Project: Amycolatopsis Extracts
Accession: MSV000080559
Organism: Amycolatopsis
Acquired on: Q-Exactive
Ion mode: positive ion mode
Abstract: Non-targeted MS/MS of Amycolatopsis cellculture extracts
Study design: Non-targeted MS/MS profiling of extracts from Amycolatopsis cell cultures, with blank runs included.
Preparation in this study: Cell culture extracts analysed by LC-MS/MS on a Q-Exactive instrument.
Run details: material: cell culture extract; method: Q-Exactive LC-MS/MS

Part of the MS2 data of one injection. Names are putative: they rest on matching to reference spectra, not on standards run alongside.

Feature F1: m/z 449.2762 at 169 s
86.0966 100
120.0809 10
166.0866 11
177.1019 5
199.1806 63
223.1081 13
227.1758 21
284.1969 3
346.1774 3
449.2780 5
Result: C23H37N4O5+; most likely C23H36N4O5 as [M+H]+. No structure assigned. Confidence 0.94.
Fragment ions: m/z 449.2780 C23H37N4O5+ (precursor) | m/z 227.1758 C12H23N2O2+ | m/z 223.1081 C11H15N2O3+ | m/z 199.1806 C11H23N2O+ | m/z 177.1019 C10H13N2O+ | m/z 166.0866 C9H12NO2+ | m/z 120.0809 C8H10N+ | m/z 86.0966 C5H12N+

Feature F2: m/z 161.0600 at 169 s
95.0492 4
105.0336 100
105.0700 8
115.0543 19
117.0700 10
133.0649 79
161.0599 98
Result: Ion formula C10H9O2+; adduct and structure open. Confidence 1.00.
Fragment ions: m/z 161.0599 C10H9O2+ (precursor) | m/z 133.0649 C9H9O+ (CO lost) | m/z 117.0700 C9H9+ (CO2 lost) | m/z 115.0543 C9H7+ (CH2O2 lost) | m/z 105.0700 C8H9+ (C2O2 lost) | m/z 105.0336 C7H5O+ (C3H4O lost)

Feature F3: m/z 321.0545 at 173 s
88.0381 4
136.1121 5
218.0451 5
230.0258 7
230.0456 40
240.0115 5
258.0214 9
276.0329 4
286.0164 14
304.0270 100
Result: Ion formula probably C14H13N2O5S+. Confidence 0.58.
Fragment ions: m/z 304.0270 C14H10NO5S+ (NH3 lost) | m/z 286.0164 C14H8NO4S+ (H2O + NH3 lost) | m/z 258.0214 C13H8NO3S+ (CH5NO2 lost) | m/z 230.0456 C12H8NO4+ (C2H5NOS lost) | m/z 218.0451 C11H8NO4+ (C3H5NOS lost)

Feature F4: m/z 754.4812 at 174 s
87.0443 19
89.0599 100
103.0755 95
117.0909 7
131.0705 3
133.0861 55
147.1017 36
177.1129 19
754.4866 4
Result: C33H72NO17+; most likely C33H68O17 as [M+NH4]+. No structure assigned. Likely class: Organooxygen compounds. Confidence 0.94.
Candidates for C33H68O17 [M+NH4]+, with the chance of each: COCCOCCOCCOCCOCCOCCOCCOCCOCCOCCOCCOCCOCCOCCOCCOCCO (48%) | not listed (52%)
Fragment ions: m/z 754.4866 C33H72NO17+ (precursor) | m/z 177.1129 C8H17O4+ | m/z 147.1017 C7H15O3+ | m/z 133.0861 C6H13O3+ | m/z 117.0909 C6H13O2+ | m/z 103.0755 C5H11O2+ | m/z 89.0599 C4H9O2+ | m/z 87.0443 C4H7O2+

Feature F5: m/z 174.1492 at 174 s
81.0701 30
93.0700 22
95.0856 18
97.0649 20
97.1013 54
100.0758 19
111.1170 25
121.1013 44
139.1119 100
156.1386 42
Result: Ion formula C9H20NO2+; adduct and structure open. Confidence 1.00.
Fragment ions: m/z 156.1386 C9H18NO+ (H2O lost) | m/z 139.1119 C9H15O+ (H2O + NH3 lost) | m/z 121.1013 C9H13+ (2 H2O + NH3 lost) | m/z 111.1170 C8H15+ (CH5NO2 lost) | m/z 100.0758 C5H10NO+ (C4H10O lost) | m/z 97.1013 C7H13+ (C2H7NO2 lost) | m/z 97.0649 C6H9O+ (C3H11NO lost) | m/z 95.0856 C7H11+ (C2H9NO2 lost) | m/z 93.0700 C7H9+ (C2H11NO2 lost) | m/z 81.0701 C6H9+ (C3H11NO2 lost)

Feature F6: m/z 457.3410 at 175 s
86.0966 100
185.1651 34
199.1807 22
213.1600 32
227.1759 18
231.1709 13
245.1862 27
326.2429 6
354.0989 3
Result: C23H45N4O5+; most likely C23H44N4O5 as [M+H]+. No structure assigned. Confidence 0.97.
Fragment ions: m/z 326.2429 C17H32N3O3+ (C6H13NO2 lost) | m/z 245.1862 C12H25N2O3+ | m/z 231.1709 C11H23N2O3+ | m/z 227.1759 C12H23N2O2+ | m/z 213.1600 C11H21N2O2+ | m/z 199.1807 C11H23N2O+ | m/z 185.1651 C10H21N2O+ | m/z 86.0966 C5H12N+

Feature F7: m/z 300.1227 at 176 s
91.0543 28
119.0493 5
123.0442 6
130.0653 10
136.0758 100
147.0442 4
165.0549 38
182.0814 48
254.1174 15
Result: C17H18NO4+; most likely C17H17NO4 as [M+H]+. No structure assigned. Confidence 0.99.
Candidates for C17H17NO4 [M+H]+, with the chance of each: 3-(4-hydroxyphenyl)-2-[(2-phenylacetyl)amino]propanoic acid, O=C(Cc1ccccc1)NC(Cc1ccc(O)cc1)C(=O)O (30%) | not listed (70%)
Fragment ions: m/z 254.1174 C16H16NO2+ (CH2O2 lost) | m/z 182.0814 C9H12NO3+ (C8H6O lost) | m/z 165.0549 C9H9O3+ (C8H9NO lost) | m/z 147.0442 C9H7O2+ (C8H11NO2 lost) | m/z 136.0758 C8H10NO+ (C9H8O3 lost) | m/z 130.0653 C9H8N+ (C8H10O4 lost) | m/z 123.0442 C7H7O2+ (C10H11NO2 lost) | m/z 119.0493 C8H7O+ (C9H11NO3 lost) | m/z 91.0543 C7H7+

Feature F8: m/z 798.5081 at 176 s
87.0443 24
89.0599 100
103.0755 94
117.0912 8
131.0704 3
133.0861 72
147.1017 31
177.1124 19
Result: C35H76NO18+; most likely C35H72O18 as [M+NH4]+. No structure assigned. Confidence 0.93.
Candidates for C35H72O18 [M+NH4]+, with the chance of each: COCCOCCOCCOCCOCCOCCOCCOCCOCCOCCOCCOCCOCCOCCOCCOCCOCCO (45%) | COCCOCCOCCOCCOCC(COCCOCCOCCOCCOC)(COCCOCCOCCOCCOC)COCC(O)CO (4%) | not listed (51%)
Fragment ions: m/z 177.1124 C8H17O4+ | m/z 147.1017 C7H15O3+ | m/z 133.0861 C6H13O3+ | m/z 117.0912 C6H13O2+ | m/z 103.0755 C5H11O2+ | m/z 89.0599 C4H9O2+ | m/z 87.0443 C4H7O2+

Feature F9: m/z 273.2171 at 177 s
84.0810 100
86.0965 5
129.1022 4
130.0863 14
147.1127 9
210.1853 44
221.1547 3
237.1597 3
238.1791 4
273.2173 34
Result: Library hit: Lys-C8:0; C14H28N2O3; [M+H]+; CCCCCCCC(=O)NC(CCCCN)C(=O)O.
Fragment ions: m/z 273.2173 C14H29N2O3+ (precursor) | m/z 210.1853 C13H24NO+ (CH5NO2 lost) | m/z 147.1127 C6H15N2O2+ (piece *NC(CCCCN)C(=O)O) | m/z 130.0863 C6H12NO2+ (piece *C(CCCCN)C(=O)O) | m/z 129.1022 C6H13N2O+ (C8H16O2 lost) | m/z 86.0965 C5H12N+ (C9H17NO3 lost) | m/z 84.0810 C5H10N+ (C9H19NO3 lost)

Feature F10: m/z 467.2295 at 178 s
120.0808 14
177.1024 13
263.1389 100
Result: Ion formula C25H31N4O5+; adduct and structure open. Confidence 0.97.
Candidates for C25H30N4O5 [M+H]+, with the chance of each: NCC(=O)NC(Cc1ccccc1)C(=O)N1CCCC1C(=O)NC(Cc1ccccc1)C(=O)O (in silico) (7%) | NC(Cc1ccccc1)C(=O)NCC(=O)N1CCCC1C(=O)NC(Cc1ccccc1)C(=O)O (in silico) (4%) | not listed (89%)
Fragment ions: m/z 263.1389 C14H19N2O3+ | m/z 177.1024 C10H13N2O+ | m/z 120.0808 C8H10N+

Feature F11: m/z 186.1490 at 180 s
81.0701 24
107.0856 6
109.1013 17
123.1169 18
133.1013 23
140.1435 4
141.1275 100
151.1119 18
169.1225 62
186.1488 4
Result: Ion formula C10H20NO2+; adduct and structure open. Confidence 1.00.
Fragment ions: m/z 186.1488 C10H20NO2+ (precursor) | m/z 169.1225 C10H17O2+ (NH3 lost) | m/z 151.1119 C10H15O+ (H2O + NH3 lost) | m/z 141.1275 C9H17O+ (CH3NO lost) | m/z 133.1013 C10H13+ (2 H2O + NH3 lost) | m/z 123.1169 C9H15+ (CH5NO2 lost) | m/z 109.1013 C8H13+ (C2H7NO2 lost) | m/z 107.0856 C8H11+ (C2H9NO2 lost) | m/z 81.0701 C6H9+ (C4H11NO2 lost)

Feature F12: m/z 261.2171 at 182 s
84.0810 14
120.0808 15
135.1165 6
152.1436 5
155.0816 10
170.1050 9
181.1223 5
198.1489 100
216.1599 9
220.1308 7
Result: Ion formula C13H29N2O3+; adduct and structure open. Confidence 0.98.
Candidates for C13H25NO3 [M+NH4]+, with the chance of each: CN(C)C(=O)CCCCCCCCCC(=O)O (in silico) (17%) | 11-(ethylamino)-11-oxoundecanoic acid, CCNC(=O)CCCCCCCCCC(=O)O (5%) | not listed (78%)
Fragment ions: m/z 216.1599 C11H22NO3+ (C2H7N lost) | m/z 198.1489 C11H20NO2+ (C2H9NO lost) | m/z 152.1436 C10H18N+ (C3H11NO3 lost) | m/z 135.1165 C10H15+ (C3H14N2O3 lost) | m/z 120.0808 C8H10N+ (C5H19NO3 lost) | m/z 84.0810 C5H10N+ (C8H19NO3 lost)

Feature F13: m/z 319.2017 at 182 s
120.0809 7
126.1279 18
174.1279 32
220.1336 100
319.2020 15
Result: Ion formula probably C18H27N2O3+. Confidence 0.54.
Fragment ions: m/z 319.2020 C18H27N2O3+ (precursor) | m/z 220.1336 C13H18NO2+ (C5H9NO lost) | m/z 174.1279 C12H16N+ (C6H11NO3 lost) | m/z 126.1279 C8H16N+ (C10H11NO3 lost) | m/z 120.0809 C8H10N+ (C10H17NO3 lost)

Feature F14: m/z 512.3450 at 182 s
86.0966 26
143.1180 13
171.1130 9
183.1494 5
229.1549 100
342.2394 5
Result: C25H46N5O6+; most likely C25H45N5O6 as [M+H]+. No structure assigned. Confidence 0.99.
Fragment ions: m/z 342.2394 C17H32N3O4+ (C8H14N2O2 lost) | m/z 229.1549 C11H21N2O3+ | m/z 183.1494 C10H19N2O+ | m/z 171.1130 C8H15N2O2+ | m/z 143.1180 C7H15N2O+ | m/z 86.0966 C5H12N+

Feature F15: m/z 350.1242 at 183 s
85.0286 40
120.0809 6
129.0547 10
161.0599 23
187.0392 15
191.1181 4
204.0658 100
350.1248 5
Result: C17H20NO7+; most likely C17H19NO7 as [M+H]+. No structure assigned. Confidence 0.99.
Fragment ions: m/z 350.1248 C17H20NO7+ (precursor) | m/z 204.0658 C11H10NO3+ (C6H10O4 lost) | m/z 187.0392 C11H7O3+ (C6H13NO4 lost) | m/z 161.0599 C10H9O2+ (C7H11NO5 lost) | m/z 129.0547 C6H9O3+ | m/z 120.0809 C8H10N+ | m/z 85.0286 C4H5O2+

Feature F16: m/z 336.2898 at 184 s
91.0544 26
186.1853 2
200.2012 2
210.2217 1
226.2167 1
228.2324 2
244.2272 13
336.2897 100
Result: C21H38NO2+; most likely C21H38NO2 as [M]+. No structure assigned. Confidence 0.92.
Candidates for C21H38NO2 [M]+, with the chance of each: C[N+](C)(CCCCCCCCCCC(O)CO)Cc1ccccc1 (in silico) (18%) | not listed (82%)
Fragment ions: m/z 336.2897 C21H38NO2+ (precursor) | m/z 244.2272 C14H30NO2+ (C7H8 lost) | m/z 228.2324 C14H30NO+ (C7H8O lost) | m/z 226.2167 C14H28NO+ (C7H10O lost) | m/z 210.2217 C14H28N+ (C7H10O2 lost) | m/z 200.2012 C12H26NO+ (C9H12O lost) | m/z 186.1853 C11H24NO+ (C10H14O lost) | m/z 91.0544 C7H7+

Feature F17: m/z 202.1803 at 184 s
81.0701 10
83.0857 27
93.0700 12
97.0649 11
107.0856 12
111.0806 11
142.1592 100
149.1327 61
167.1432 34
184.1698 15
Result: C11H24NO2+; most likely C11H23NO2 as [M+H]+. No structure assigned. Confidence 0.92.
Candidates for C11H23NO2 [M+H]+, with the chance of each: 11-hydroxyundecanamide, NC(=O)CCCCCCCCCCO (13%) | 3-hydroxyundecanamide, CCCCCCCCC(O)CC(N)=O (4%) | not listed (83%)
Fragment ions: m/z 184.1698 C11H22NO+ (H2O lost) | m/z 167.1432 C11H19O+ (H2O + NH3 lost) | m/z 149.1327 C11H17+ (2 H2O + NH3 lost) | m/z 142.1592 C9H20N+ (C2H4O2 lost) | m/z 111.0806 C7H11O+ (C4H13NO lost) | m/z 107.0856 C8H11+ (C3H13NO2 lost) | m/z 97.0649 C6H9O+ (C5H15NO lost) | m/z 93.0700 C7H9+ (C4H15NO2 lost) | m/z 83.0857 C6H11+ (C5H13NO2 lost) | m/z 81.0701 C6H9+ (C5H15NO2 lost)

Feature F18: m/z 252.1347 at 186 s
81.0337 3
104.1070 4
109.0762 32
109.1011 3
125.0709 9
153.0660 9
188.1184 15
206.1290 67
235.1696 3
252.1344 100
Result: Ion formula probably C12H18N3O3+. Confidence 0.63.
Fragment ions: m/z 252.1344 C12H18N3O3+ (precursor) | m/z 206.1290 C11H16N3O+ (CH2O2 lost) | m/z 188.1184 C11H14N3+ (CH2O2 + H2O lost) | m/z 153.0660 C7H9N2O2+ (C5H9NO lost) | m/z 125.0709 C6H9N2O+ (C6H9NO2 lost) | m/z 109.1011 C8H13+ (C4H5N3O3 lost) | m/z 109.0762 C6H9N2+ (C6H9NO3 lost) | m/z 104.1070 C5H14NO+ (C7H4N2O2 lost)

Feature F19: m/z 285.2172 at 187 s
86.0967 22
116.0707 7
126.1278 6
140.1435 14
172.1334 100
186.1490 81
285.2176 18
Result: Ion formula C15H29N2O3+; adduct and structure open. Confidence 1.00.
Fragment ions: m/z 285.2176 C15H29N2O3+ (precursor) | m/z 186.1490 C10H20NO2+ (C5H9NO lost) | m/z 172.1334 C9H18NO2+ (C6H11NO lost) | m/z 140.1435 C9H18N+ (C6H11NO3 lost) | m/z 126.1278 C8H16N+ (C7H13NO3 lost) | m/z 116.0707 C5H10NO2+ (C10H19NO lost) | m/z 86.0967 C5H12N+ (C10H17NO3 lost)

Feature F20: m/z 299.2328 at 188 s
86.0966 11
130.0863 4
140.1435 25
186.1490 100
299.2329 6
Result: Ion C16H31N2O3+; neutral C16H30N2O3, RDBE 3; structure open.
Fragment ions: m/z 299.2329 C16H31N2O3+ (precursor) | m/z 186.1490 C10H20NO2+ (C6H11NO lost) | m/z 140.1435 C9H18N+ (C7H13NO3 lost) | m/z 130.0863 C6H12NO2+ (C10H19NO lost) | m/z 86.0966 C5H12N+

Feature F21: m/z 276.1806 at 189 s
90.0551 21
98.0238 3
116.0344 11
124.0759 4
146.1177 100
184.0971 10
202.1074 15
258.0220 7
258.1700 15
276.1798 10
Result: C13H26NO5+; most likely C13H25NO5 as [M+H]+. No structure assigned. Confidence 0.97.
Candidates for C13H25NO5 [M+H]+, with the chance of each: CC(C)COC(=O)CCNC(=O)C(O)C(C)(C)CO (30%) | CCCCOC(=O)CCNC(=O)C(O)C(C)(C)CO (30%) | not listed (40%)
Fragment ions: m/z 276.1798 C13H26NO5+ (precursor) | m/z 258.1700 C13H24NO4+ (H2O lost) | m/z 202.1074 C9H16NO4+ (C4H10O lost) | m/z 146.1177 C7H16NO2+ (C6H10O3 lost) | m/z 116.0344 C4H6NO3+ (C9H20O2 lost) | m/z 90.0551 C3H8NO2+ (C10H18O3 lost)

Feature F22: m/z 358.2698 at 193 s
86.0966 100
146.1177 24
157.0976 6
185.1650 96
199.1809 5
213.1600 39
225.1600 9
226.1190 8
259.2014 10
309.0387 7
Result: C18H36N3O4+; most likely C18H35N3O4 as [M+H]+. No structure assigned. Confidence 0.95.
Fragment ions: m/z 259.2014 C13H27N2O3+ (C5H9NO lost) | m/z 225.1600 C12H21N2O2+ (C6H15NO2 lost) | m/z 213.1600 C11H21N2O2+ (C7H15NO2 lost) | m/z 199.1809 C11H23N2O+ (C7H13NO3 lost) | m/z 185.1650 C10H21N2O+ (C8H15NO3 lost) | m/z 157.0976 C7H13N2O2+ | m/z 146.1177 C7H16NO2+ | m/z 86.0966 C5H12N+

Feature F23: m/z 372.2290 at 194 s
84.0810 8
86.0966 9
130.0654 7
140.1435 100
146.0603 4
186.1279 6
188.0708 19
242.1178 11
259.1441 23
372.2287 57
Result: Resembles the [M+H]+ spectrum of Leu-Trp (CC(C)CC(N)C(=O)NC(Cc1c[nH]c2ccccc12)C(=O)O, m/z 318.1812); the precursor differs by +C4H6. Likely C21H29N3O3, observed as [M+H]+. The link is tentative.
Fragment ions: m/z 372.2287 C21H30N3O3+ (precursor) | m/z 259.1441 C15H19N2O2+ (C6H11NO lost) | m/z 242.1178 C15H16NO2+ (C6H14N2O lost) | m/z 188.0708 C11H10NO2+ (C10H20N2O lost) | m/z 186.1279 C13H16N+ (C8H14N2O3 lost) | m/z 146.0603 C9H8NO+ | m/z 140.1435 C9H18N+ | m/z 130.0654 C9H8N+ | m/z 86.0966 C5H12N+

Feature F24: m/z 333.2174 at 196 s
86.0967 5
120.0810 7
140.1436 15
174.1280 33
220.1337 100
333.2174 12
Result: Ion C19H29N2O3+; neutral C19H28N2O3, RDBE 7; structure open.
Fragment ions: m/z 333.2174 C19H29N2O3+ (precursor) | m/z 220.1337 C13H18NO2+ (C6H11NO lost) | m/z 174.1280 C12H16N+ (C7H13NO3 lost) | m/z 140.1436 C9H18N+ (C10H11NO3 lost) | m/z 120.0810 C8H10N+ | m/z 86.0967 C5H12N+

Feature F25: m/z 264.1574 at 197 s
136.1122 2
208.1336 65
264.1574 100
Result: Ion formula C13H23NNaO3+; adduct and structure open. This ion alone may not settle the call. Confidence 0.97.
Fragment ions: m/z 264.1574 C13H23NNaO3+ (precursor) | m/z 208.1336 C12H18NO2+ (CH5NaO lost)

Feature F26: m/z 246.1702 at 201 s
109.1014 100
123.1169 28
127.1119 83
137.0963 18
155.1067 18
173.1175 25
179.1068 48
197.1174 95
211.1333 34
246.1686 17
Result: Ion formula C12H24NO4+; adduct and structure open. Likely class: Keto acids and derivatives. Confidence 1.00.
Fragment ions: m/z 246.1686 C12H24NO4+ (precursor) | m/z 211.1333 C12H19O3+ (H2O + NH3 lost) | m/z 197.1174 C11H17O3+ (CH7NO lost) | m/z 179.1068 C11H15O2+ (CH9NO2 lost) | m/z 173.1175 C9H17O3+ (C3H7NO lost) | m/z 155.1067 C9H15O2+ (C3H9NO2 lost) | m/z 137.0963 C9H13O+ (C3H11NO3 lost) | m/z 127.1119 C8H15O+ (C4H9NO3 lost) | m/z 123.1169 C9H15+ (C3H9NO4 lost) | m/z 109.1014 C8H13+ (C4H11NO4 lost)

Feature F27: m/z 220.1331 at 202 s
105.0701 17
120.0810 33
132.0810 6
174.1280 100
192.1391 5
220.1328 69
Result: Ion formula C13H18NO2+; adduct and structure open. Confidence 1.00.
Fragment ions: m/z 220.1328 C13H18NO2+ (precursor) | m/z 192.1391 C12H18NO+ (CO lost) | m/z 174.1280 C12H16N+ (CH2O2 lost) | m/z 132.0810 C9H10N+ (C4H8O2 lost) | m/z 120.0810 C8H10N+ (C5H8O2 lost) | m/z 105.0701 C8H9+ (C5H9NO2 lost)

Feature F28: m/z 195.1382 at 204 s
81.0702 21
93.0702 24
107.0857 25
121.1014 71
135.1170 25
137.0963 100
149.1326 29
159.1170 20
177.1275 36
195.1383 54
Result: Ion formula C12H19O2+; adduct and structure open. Confidence 1.00.
Fragment ions: m/z 195.1383 C12H19O2+ (precursor) | m/z 177.1275 C12H17O+ (H2O lost) | m/z 159.1170 C12H15+ (2 H2O lost) | m/z 149.1326 C11H17+ (CH2O2 lost) | m/z 137.0963 C9H13O+ (C3H6O lost) | m/z 135.1170 C10H15+ (C2H4O2 lost) | m/z 121.1014 C9H13+ (C3H6O2 lost) | m/z 107.0857 C8H11+ (C4H8O2 lost) | m/z 93.0702 C7H9+ (C5H10O2 lost) | m/z 81.0702 C6H9+ (C6H10O2 lost)

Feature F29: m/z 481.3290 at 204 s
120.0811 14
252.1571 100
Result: Unassigned.

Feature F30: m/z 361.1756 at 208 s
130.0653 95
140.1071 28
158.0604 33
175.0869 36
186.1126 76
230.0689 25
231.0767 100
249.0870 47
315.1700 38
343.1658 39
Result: C19H25N2O5+; most likely C19H24N2O5 as [M+H]+. No structure assigned. Confidence 0.89.
Fragment ions: m/z 343.1658 C19H23N2O4+ (H2O lost) | m/z 315.1700 C18H23N2O3+ (CH2O2 lost) | m/z 249.0870 C12H13N2O4+ (C7H12O lost) | m/z 231.0767 C12H11N2O3+ (C7H14O2 lost) | m/z 230.0689 C12H10N2O3+• | m/z 186.1126 C9H16NO3+ (C10H9NO2 lost) | m/z 175.0869 C10H11N2O+ (C9H14O4 lost) | m/z 158.0604 C10H8NO+ | m/z 140.1071 C8H14NO+ | m/z 130.0653 C9H8N+

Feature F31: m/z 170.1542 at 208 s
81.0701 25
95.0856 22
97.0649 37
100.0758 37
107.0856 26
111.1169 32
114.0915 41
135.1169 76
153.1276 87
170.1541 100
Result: Ion formula C10H20NO+; adduct and structure open. Confidence 1.00.
Fragment ions: m/z 170.1541 C10H20NO+ (precursor) | m/z 153.1276 C10H17O+ (NH3 lost) | m/z 135.1169 C10H15+ (H2O + NH3 lost) | m/z 114.0915 C6H12NO+ (C4H8 lost) | m/z 111.1169 C8H15+ (C2H5NO lost) | m/z 107.0856 C8H11+ (C2H9NO lost) | m/z 100.0758 C5H10NO+ (C5H10 lost) | m/z 97.0649 C6H9O+ (C4H11N lost) | m/z 95.0856 C7H11+ (C3H9NO lost) | m/z 81.0701 C6H9+ (C4H11NO lost)

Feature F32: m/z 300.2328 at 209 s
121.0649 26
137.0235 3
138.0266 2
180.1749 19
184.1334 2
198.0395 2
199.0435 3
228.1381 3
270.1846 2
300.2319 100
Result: Ion formula C20H30NO+; adduct and structure open. Confidence 0.99.
Fragment ions: m/z 300.2319 C20H30NO+ (precursor) | m/z 270.1846 C18H24NO+ (C2H6 lost) | m/z 228.1381 C15H18NO+ (C5H12 lost) | m/z 180.1749 C12H22N+ (C8H8O lost) | m/z 121.0649 C8H9O+ (C12H21N lost)

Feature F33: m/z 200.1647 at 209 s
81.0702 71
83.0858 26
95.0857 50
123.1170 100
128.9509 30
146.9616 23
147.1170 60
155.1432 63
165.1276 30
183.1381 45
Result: Ion formula C11H22NO2+; adduct and structure open. Confidence 1.00.
Fragment ions: m/z 183.1381 C11H19O2+ (NH3 lost) | m/z 165.1276 C11H17O+ (H2O + NH3 lost) | m/z 155.1432 C10H19O+ (CH3NO lost) | m/z 147.1170 C11H15+ (2 H2O + NH3 lost) | m/z 123.1170 C9H15+ (C2H7NO2 lost) | m/z 95.0857 C7H11+ (C4H11NO2 lost) | m/z 83.0858 C6H11+ (C5H11NO2 lost) | m/z 81.0702 C6H9+ (C5H13NO2 lost)

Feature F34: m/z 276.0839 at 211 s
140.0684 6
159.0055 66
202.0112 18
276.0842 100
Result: C12H15NNaO5+; most likely C12H15NO5 as [M+Na]+. No structure assigned. Confidence 0.96.
Candidates for C12H15NO5 [M+Na]+, with the chance of each: 2-[(2,4-dihydroxybenzoyl)amino]-3-methylbutanoic acid, CC(C)C(NC(=O)c1ccc(O)cc1O)C(=O)O (13%) | not listed (87%)
Fragment ions: m/z 276.0842 C12H15NNaO5+ (precursor) | m/z 202.0112 C8H5NNaO4+ (C4H10O lost) | m/z 159.0055 C7H4NaO3+ (C5H11NO2 lost) | m/z 140.0684 C5H11NNaO2+ (C7H4O3 lost)

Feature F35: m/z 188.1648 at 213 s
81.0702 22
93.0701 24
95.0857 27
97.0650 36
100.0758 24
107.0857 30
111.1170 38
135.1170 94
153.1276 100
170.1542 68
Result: Ion formula C10H22NO2+; adduct and structure open. Confidence 1.00.
Fragment ions: m/z 170.1542 C10H20NO+ (H2O lost) | m/z 153.1276 C10H17O+ (H2O + NH3 lost) | m/z 135.1170 C10H15+ (2 H2O + NH3 lost) | m/z 111.1170 C8H15+ (C2H7NO2 lost) | m/z 107.0857 C8H11+ (C2H11NO2 lost) | m/z 100.0758 C5H10NO+ (C5H12O lost) | m/z 97.0650 C6H9O+ (C4H13NO lost) | m/z 95.0857 C7H11+ (C3H11NO2 lost) | m/z 93.0701 C7H9+ (C3H13NO2 lost) | m/z 81.0702 C6H9+ (C4H13NO2 lost)

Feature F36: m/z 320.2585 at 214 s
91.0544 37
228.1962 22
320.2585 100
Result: C20H34NO2+; most likely C20H34NO2 as [M]+. No structure assigned. Confidence 0.94.
Candidates for C20H34NO2 [M]+, with the chance of each: C[N+](C)(CCCCCCCCCCC(=O)O)Cc1ccccc1 (in silico) (17%) | not listed (83%)
Fragment ions: m/z 320.2585 C20H34NO2+ (precursor) | m/z 228.1962 C13H26NO2+ (C7H8 lost) | m/z 91.0544 C7H7+

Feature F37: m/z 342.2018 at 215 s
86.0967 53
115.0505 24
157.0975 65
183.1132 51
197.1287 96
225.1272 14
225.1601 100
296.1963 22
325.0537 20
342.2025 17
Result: Ion formula C16H28N3O5+; adduct and structure open. Confidence 0.99.
Fragment ions: m/z 342.2025 C16H28N3O5+ (precursor) | m/z 296.1963 C15H26N3O3+ (CH2O2 lost) | m/z 225.1601 C12H21N2O2+ (C4H7NO3 lost) | m/z 225.1272 C14H15N3+• | m/z 197.1287 C10H17N2O2+ (C6H11NO3 lost) | m/z 183.1132 C9H15N2O2+ (C7H13NO3 lost) | m/z 157.0975 C7H13N2O2+ (C9H15NO3 lost) | m/z 115.0505 C4H7N2O2+ | m/z 86.0967 C5H12N+

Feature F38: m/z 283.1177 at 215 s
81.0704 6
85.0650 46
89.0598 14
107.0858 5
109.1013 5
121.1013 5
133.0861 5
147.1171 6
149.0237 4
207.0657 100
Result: Ion formula probably C14H19O6+. Confidence 0.83.
Fragment ions: m/z 207.0657 C11H11O4+ (C3H8O2 lost) | m/z 149.0237 C8H5O3+ (C6H14O3 lost) | m/z 147.1171 C11H15+ (C3H4O6 lost) | m/z 133.0861 C6H13O3+ (C8H6O3 lost) | m/z 121.1013 C9H13+ (C5H6O6 lost) | m/z 109.1013 C8H13+ (C6H6O6 lost) | m/z 107.0858 C8H11+ (C6H8O6 lost) | m/z 89.0598 C4H9O2+ (C10H10O4 lost) | m/z 85.0650 C5H9O+ (C9H10O5 lost) | m/z 81.0704 C6H9+
